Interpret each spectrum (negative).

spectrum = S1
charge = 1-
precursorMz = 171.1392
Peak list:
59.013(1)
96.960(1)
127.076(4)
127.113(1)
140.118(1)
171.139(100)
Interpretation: C10H19O2-; most likely C10H20O2 as [M-H]-. No structure assigned. Estimated probability 0.97. RT 16.8 min. Energy setting: 40.
Assigned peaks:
- 59.013 C2H3O2-
- 127.076 C7H11O2-
- 127.113 C8H15O-
- 171.139 precursor

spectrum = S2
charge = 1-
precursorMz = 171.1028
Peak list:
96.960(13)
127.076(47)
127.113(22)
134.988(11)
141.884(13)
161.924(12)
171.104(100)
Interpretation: Ion formula C9H15O3-; adduct and structure open. Estimated probability 0.99. RT 16.9 min. Energy setting: 40.
Assigned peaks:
- 127.076 C7H11O2-
- 127.113 C8H15O-
- 171.104 precursor

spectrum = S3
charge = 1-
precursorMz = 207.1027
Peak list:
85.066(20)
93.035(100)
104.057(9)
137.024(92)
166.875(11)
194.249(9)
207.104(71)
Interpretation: C12H15O3-; most likely C12H16O3 as [M-H]-. No structure assigned. Estimated probability 0.98. RT 17.0 min. Energy setting: 40.
Candidates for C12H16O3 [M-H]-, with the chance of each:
- Isoamyl salicylate, CC(C)CCOC(=O)c1ccccc1O: 0.46
- Amyl salicylate, CCCCCOC(=O)c1ccccc1O: 0.21
- 2-methylbutyl 2-hydroxybenzoate, CCC(C)COC(=O)c1ccccc1O: 0.04
- other: 0.29
Assigned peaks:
- 85.066 C5H9O-
- 93.035 C6H5O-
- 137.024 C7H5O3-
- 207.104 precursor

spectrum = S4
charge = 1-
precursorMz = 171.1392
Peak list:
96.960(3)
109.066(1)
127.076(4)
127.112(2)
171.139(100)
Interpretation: C10H19O2-; most likely C10H20O2 as [M-H]-. No structure assigned. Estimated probability 0.93. RT 17.0 min. Energy setting: 40.
Assigned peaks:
- 109.066 C7H9O-
- 127.076 C7H11O2-
- 127.112 C8H15O-
- 171.139 precursor

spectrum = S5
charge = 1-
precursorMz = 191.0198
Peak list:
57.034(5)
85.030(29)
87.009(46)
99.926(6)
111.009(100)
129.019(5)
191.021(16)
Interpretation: Neutral formula C6H8O7 ([M-H]-); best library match Citric acid, SMILES O=C(O)CC(O)(CC(=O)O)C(=O)O. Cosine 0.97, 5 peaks. RT 17.0 min. Energy setting: 40.
Assigned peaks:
- 57.034 C3H5O-
- 85.030 C4H5O2-
- 87.009 C3H3O3-
- 111.009 C5H3O3-
- 129.019 C5H5O4-
- 191.021 precursor

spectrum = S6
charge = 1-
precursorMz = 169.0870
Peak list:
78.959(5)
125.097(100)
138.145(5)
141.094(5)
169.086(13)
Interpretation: C9H13O3-; most likely C9H14O3 as [M-H]-. No structure assigned. Estimated probability 0.92. RT 17.0 min. Energy setting: 40.
Assigned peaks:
- 125.097 C8H13O-
- 169.086 precursor

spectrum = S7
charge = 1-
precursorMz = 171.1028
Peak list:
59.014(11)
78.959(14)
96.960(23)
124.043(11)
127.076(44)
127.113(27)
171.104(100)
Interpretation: Ion formula C9H15O3-; adduct and structure open. Estimated probability 0.99. RT 17.1 min. Energy setting: 40.
Assigned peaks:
- 59.014 C2H3O2-
- 127.076 C7H11O2-
- 127.113 C8H15O-
- 171.104 precursor

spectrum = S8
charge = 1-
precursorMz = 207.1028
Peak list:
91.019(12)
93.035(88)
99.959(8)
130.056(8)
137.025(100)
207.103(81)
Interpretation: C12H15O3-; most likely C12H16O3 as [M-H]-. No structure assigned. Estimated probability 0.98. RT 17.2 min. Energy setting: 40.
Candidates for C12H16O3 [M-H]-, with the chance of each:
- Isoamyl salicylate, CC(C)CCOC(=O)c1ccccc1O: 0.41
- Amyl salicylate, CCCCCOC(=O)c1ccccc1O: 0.29
- pentyl 4-hydroxybenzoate, CCCCCOC(=O)c1ccc(O)cc1: 0.04
- other: 0.26
Assigned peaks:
- 93.035 C6H5O-
- 137.025 C7H5O3-
- 207.103 precursor

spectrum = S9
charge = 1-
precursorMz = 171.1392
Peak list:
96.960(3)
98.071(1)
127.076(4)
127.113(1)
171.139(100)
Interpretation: C10H19O2-; most likely C10H20O2 as [M-H]-. No structure assigned. Estimated probability 0.98. RT 17.2 min. Energy setting: 40.
Assigned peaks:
- 127.076 C7H11O2-
- 127.113 C8H15O-
- 171.139 precursor

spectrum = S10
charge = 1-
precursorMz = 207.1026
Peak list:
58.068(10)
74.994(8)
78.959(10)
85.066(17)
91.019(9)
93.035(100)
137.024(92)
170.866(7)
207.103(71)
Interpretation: C12H15O3-; most likely C12H16O3 as [M-H]-. No structure assigned. Estimated probability 0.99. RT 17.4 min. Energy setting: 40.
Candidates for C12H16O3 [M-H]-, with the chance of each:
- Isoamyl salicylate, CC(C)CCOC(=O)c1ccccc1O: 0.46
- Amyl salicylate, CCCCCOC(=O)c1ccccc1O: 0.21
- 2-methylbutyl 2-hydroxybenzoate, CCC(C)COC(=O)c1ccccc1O: 0.04
- other: 0.29
Assigned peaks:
- 85.066 C5H9O-
- 93.035 C6H5O-
- 137.024 C7H5O3-
- 207.103 precursor

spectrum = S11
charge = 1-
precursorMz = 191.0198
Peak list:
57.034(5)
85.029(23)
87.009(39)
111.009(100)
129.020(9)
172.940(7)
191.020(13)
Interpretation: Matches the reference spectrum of Citric acid. Formula C6H8O7, ion [M-H]-, structure O=C(O)CC(O)(CC(=O)O)C(=O)O. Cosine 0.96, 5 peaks. RT 17.4 min. Energy setting: 40.
Assigned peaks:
- 57.034 C3H5O-
- 85.029 C4H5O2-
- 87.009 C3H3O3-
- 111.009 C5H3O3-
- 129.020 C5H5O4-
- 191.020 precursor

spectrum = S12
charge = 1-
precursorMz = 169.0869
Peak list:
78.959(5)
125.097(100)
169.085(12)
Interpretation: C9H13O3-; most likely C9H14O3 as [M-H]-. No structure assigned. Estimated probability 0.93. RT 17.4 min. Energy setting: 40.
Assigned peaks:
- 125.097 C8H13O-

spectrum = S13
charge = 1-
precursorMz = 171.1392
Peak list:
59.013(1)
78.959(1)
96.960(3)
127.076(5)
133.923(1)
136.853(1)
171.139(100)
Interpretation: C10H19O2-; most likely C10H20O2 as [M-H]-. No structure assigned. Estimated probability 0.96. RT 17.5 min. Energy setting: 40.
Assigned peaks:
- 59.013 C2H3O2-
- 127.076 C7H11O2-
- 171.139 precursor

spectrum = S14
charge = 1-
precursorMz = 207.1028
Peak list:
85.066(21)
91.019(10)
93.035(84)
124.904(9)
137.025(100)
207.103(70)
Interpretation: C12H15O3-; most likely C12H16O3 as [M-H]-. No structure assigned. Estimated probability 1.00. RT 17.6 min. Energy setting: 40.
Candidates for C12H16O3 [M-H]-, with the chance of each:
- Isoamyl salicylate, CC(C)CCOC(=O)c1ccccc1O: 0.46
- Amyl salicylate, CCCCCOC(=O)c1ccccc1O: 0.21
- 2-methylbutyl 2-hydroxybenzoate, CCC(C)COC(=O)c1ccccc1O: 0.04
- other: 0.29
Assigned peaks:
- 85.066 C5H9O-
- 93.035 C6H5O-
- 137.025 C7H5O3-
- 207.103 precursor

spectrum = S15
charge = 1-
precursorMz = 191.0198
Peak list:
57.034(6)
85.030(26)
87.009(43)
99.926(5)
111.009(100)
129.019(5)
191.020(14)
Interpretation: [M-H]- of Citric acid (C6H8O7); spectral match. C(O)(CC(=O)O)(CC(=O)O)C(=O)O. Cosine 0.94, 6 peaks. RT 17.6 min. Energy setting: 40.
Assigned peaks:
- 57.034 C3H5O-
- 85.030 C4H5O2-
- 87.009 C3H3O3-
- 111.009 C5H3O3-
- 129.019 C5H5O4-
- 191.020 precursor

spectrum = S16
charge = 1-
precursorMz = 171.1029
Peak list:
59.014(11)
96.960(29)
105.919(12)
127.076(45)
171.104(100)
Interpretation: Ion formula C9H15O3-; adduct and structure open. Estimated probability 0.93. RT 17.7 min. Energy setting: 40.
Assigned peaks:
- 59.014 C2H3O2-
- 127.076 C7H11O2-
- 171.104 precursor

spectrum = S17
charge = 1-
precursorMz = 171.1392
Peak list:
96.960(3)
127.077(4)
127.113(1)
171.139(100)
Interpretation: C10H19O2-; most likely C10H20O2 as [M-H]-. No structure assigned. Estimated probability 0.99. RT 17.7 min. Energy setting: 40.
Assigned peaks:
- 127.077 C7H11O2-
- 127.113 C8H15O-
- 171.139 precursor

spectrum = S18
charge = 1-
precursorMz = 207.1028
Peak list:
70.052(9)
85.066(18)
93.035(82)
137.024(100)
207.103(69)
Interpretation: C12H15O3-; most likely C12H16O3 as [M-H]-. No structure assigned. Likely class: Benzene and substituted derivatives. Estimated probability 0.99. RT 17.7 min. Energy setting: 40.
Candidates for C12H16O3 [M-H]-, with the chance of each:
- Isoamyl salicylate, CC(C)CCOC(=O)c1ccccc1O: 0.46
- Amyl salicylate, CCCCCOC(=O)c1ccccc1O: 0.21
- 2-methylbutyl 2-hydroxybenzoate, CCC(C)COC(=O)c1ccccc1O: 0.04
- other: 0.29
Assigned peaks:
- 85.066 C5H9O-
- 93.035 C6H5O-
- 137.024 C7H5O3-
- 207.103 precursor

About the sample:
Instrument: Thermo Q Exactive HF-X Orbitrap
Preparation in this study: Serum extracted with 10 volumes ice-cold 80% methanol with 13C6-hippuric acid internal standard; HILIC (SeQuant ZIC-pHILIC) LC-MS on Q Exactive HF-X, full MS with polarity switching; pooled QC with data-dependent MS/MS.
Method: negative ion data-dependent MS/MS
Run type: pooled QC
Sample: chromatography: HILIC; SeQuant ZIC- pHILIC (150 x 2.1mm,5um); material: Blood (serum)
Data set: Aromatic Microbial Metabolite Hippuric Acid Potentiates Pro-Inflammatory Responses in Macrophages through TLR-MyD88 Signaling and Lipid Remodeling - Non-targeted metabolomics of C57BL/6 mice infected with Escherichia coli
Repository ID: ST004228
